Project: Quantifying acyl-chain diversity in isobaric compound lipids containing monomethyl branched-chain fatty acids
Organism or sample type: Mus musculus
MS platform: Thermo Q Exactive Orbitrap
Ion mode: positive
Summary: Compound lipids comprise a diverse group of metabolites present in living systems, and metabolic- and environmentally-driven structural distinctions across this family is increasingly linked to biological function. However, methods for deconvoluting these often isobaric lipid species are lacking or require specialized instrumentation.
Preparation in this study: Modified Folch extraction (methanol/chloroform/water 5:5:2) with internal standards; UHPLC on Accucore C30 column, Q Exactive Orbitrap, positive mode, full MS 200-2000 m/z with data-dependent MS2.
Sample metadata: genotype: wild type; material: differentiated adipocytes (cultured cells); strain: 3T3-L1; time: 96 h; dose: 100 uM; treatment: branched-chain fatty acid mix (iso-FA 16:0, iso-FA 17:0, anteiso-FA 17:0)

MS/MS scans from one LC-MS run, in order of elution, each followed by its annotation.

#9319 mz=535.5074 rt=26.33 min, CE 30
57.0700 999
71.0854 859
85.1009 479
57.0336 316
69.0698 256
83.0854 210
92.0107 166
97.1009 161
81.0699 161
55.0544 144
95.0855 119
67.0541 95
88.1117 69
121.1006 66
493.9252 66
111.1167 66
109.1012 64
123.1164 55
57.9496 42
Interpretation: Level 4: C35H67O3+.

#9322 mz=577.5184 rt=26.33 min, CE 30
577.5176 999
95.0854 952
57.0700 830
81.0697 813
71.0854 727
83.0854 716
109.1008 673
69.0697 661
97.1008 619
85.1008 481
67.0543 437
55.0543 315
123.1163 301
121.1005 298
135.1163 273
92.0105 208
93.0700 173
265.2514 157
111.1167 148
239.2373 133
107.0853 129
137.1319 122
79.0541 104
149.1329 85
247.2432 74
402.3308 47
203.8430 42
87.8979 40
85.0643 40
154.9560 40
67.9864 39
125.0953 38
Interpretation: Ion formula C37H69O4+; adduct and structure open.

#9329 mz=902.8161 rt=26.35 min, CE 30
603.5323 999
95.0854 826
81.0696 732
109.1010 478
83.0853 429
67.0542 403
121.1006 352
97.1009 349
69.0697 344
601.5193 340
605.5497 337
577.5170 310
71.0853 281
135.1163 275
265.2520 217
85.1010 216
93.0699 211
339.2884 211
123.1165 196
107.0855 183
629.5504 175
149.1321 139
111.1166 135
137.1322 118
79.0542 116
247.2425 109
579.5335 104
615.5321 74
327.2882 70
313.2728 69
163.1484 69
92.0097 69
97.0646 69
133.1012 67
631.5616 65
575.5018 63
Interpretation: Ion C57H108NO6+, likely [M+NH4]+ of C57H104O6; structure open.

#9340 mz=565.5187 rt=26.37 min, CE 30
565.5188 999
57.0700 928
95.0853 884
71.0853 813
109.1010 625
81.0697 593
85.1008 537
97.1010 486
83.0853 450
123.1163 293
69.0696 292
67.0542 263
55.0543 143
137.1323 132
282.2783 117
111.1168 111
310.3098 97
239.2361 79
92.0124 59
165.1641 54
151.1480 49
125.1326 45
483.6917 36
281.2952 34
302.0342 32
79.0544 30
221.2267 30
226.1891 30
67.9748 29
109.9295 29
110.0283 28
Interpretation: Ion formula C36H69O4+; adduct and structure open.

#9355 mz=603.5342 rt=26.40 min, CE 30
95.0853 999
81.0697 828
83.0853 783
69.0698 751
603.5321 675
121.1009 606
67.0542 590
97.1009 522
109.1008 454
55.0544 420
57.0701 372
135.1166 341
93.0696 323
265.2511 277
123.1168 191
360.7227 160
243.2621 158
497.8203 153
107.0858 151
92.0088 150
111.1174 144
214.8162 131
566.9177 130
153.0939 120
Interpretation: Ion C39H71O4+, likely [M+H-H2O]+ of C39H72O5; structure open.

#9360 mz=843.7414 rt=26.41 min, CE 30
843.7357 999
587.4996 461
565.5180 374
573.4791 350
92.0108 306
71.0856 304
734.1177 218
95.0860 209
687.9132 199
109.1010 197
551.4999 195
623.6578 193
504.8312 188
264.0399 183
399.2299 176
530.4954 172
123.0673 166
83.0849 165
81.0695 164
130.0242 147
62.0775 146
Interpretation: Ion formula probably C52H100NaO6+.

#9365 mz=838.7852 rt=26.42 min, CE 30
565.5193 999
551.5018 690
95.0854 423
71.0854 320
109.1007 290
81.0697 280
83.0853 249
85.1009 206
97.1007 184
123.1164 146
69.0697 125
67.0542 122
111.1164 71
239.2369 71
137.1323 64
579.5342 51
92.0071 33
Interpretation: [M+NH4]+ of TG 49:0, C52H100O6 (rule-based lipid annotation).

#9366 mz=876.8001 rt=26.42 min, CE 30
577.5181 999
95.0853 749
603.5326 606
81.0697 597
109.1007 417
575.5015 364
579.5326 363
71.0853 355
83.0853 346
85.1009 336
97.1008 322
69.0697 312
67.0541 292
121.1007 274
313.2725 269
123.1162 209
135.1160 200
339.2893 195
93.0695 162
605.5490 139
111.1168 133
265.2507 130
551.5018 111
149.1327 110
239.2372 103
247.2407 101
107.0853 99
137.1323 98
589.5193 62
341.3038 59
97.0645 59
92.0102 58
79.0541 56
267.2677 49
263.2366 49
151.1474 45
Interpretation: Level 3: TG 52:2 | C55H102O6 | [M+NH4]+.

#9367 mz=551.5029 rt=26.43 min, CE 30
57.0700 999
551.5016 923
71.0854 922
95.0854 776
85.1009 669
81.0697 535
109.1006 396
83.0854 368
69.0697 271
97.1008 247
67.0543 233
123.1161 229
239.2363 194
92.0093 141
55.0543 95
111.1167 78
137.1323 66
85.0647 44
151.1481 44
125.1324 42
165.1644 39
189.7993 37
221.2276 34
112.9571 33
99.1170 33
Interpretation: Ion formula C35H67O4+; adduct and structure open.

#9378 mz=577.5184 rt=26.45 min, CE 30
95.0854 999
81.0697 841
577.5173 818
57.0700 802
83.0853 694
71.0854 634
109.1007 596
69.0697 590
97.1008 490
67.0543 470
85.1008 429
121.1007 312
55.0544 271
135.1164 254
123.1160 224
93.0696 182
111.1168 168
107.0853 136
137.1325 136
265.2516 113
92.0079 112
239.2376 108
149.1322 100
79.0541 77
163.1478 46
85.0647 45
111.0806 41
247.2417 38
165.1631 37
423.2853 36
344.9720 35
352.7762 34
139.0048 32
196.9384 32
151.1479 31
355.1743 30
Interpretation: Ion formula C37H69O4+; adduct and structure open.

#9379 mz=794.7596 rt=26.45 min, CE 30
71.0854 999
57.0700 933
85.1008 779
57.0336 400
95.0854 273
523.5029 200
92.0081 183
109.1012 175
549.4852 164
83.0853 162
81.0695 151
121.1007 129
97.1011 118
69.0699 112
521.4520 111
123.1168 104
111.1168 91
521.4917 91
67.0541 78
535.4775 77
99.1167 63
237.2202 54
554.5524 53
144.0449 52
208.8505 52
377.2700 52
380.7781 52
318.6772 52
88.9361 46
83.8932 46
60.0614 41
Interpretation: Ion C50H100NO5+, likely [M+NH4]+ of C50H96O5; structure open.

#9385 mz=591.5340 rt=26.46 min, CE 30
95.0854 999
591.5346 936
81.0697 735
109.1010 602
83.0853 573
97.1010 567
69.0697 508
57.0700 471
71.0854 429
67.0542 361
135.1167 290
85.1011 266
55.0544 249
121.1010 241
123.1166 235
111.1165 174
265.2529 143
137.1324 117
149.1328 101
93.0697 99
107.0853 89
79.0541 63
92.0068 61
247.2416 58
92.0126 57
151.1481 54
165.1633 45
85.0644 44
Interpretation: Ion formula C38H71O4+; adduct and structure open.

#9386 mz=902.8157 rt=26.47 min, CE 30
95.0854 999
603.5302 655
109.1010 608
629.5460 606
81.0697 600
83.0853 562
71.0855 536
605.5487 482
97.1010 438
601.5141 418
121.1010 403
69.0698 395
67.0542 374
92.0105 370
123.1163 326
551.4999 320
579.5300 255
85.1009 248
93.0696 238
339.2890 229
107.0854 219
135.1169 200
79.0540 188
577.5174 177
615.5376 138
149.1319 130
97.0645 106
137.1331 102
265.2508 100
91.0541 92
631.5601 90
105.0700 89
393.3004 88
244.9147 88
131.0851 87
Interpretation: Ion formula probably C57H108NO6+.

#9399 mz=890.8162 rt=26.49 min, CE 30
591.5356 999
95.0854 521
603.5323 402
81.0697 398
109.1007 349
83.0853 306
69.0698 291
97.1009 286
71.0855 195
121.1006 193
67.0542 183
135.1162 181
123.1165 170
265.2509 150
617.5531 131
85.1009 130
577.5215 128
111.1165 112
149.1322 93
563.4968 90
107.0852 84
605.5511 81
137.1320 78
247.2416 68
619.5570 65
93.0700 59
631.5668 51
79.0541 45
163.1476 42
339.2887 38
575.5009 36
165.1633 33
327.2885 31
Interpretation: [M+NH4]+ of TG 53:2, C56H104O6 (rule-based lipid annotation).

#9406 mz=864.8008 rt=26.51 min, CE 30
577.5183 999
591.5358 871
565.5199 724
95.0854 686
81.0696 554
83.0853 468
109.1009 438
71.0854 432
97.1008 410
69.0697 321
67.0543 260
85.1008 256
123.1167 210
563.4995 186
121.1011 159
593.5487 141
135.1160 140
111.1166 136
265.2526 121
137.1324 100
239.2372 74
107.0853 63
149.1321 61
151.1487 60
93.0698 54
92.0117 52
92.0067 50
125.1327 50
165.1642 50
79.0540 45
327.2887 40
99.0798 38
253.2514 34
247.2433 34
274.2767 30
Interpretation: [M+NH4]+ of TG 51:1, C54H102O6 (rule-based lipid annotation). Only the total of carbons and double bonds is known.

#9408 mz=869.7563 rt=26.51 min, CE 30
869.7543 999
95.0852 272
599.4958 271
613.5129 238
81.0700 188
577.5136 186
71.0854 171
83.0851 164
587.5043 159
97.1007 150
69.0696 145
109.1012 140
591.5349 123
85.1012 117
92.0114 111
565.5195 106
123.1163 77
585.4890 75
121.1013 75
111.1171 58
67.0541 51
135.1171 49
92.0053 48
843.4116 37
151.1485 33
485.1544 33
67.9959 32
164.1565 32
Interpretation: Ion C54H102NaO6+, likely [M+Na]+ of C54H102O6; structure open. Class: Glycerolipids.

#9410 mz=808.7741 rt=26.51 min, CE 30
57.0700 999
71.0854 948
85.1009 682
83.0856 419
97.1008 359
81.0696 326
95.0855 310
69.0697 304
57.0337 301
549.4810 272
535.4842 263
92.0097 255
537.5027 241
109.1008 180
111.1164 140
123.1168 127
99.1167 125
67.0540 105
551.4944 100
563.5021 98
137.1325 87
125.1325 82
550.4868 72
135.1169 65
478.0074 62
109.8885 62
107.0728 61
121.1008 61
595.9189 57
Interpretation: Ion C51H102NO5+, likely [M+NH4]+ of C51H98O5; structure open.

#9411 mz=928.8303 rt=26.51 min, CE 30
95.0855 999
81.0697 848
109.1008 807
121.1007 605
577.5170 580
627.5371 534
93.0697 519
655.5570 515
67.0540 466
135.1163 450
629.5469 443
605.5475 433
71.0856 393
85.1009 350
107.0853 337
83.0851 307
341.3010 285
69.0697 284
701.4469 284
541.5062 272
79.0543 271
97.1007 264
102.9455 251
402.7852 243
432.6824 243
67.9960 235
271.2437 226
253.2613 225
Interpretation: Ion formula C59H110NO6+; adduct and structure open. Class: Glycerolipids.
